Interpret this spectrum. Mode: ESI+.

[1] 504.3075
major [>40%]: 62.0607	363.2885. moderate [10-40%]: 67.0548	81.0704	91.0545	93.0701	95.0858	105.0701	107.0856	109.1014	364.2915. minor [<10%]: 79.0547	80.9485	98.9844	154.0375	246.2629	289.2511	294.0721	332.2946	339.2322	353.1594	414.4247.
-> Level 3: LPE 20:3 | C25H46NO7P | [M+H]+. RT = 315 s.
Fragment ions: 339.2322 C23H31O2+; 332.2946 C22H38NO+; 109.1014 C8H13+; 107.0856 C8H11+; 105.0701 C8H9+; 98.9844 H4O4P+; 95.0858 C7H11+; 93.0701 C7H9+; 91.0545 C7H7+; 81.0704 C6H9+; 79.0547 C6H7+; 67.0548 C5H7+; 62.0607 C2H8NO+

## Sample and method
Sample origin: Homo sapiens
MS platform: Q Exactive
Study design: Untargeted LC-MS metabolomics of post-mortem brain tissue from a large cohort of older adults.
Material: brain tissue
Title: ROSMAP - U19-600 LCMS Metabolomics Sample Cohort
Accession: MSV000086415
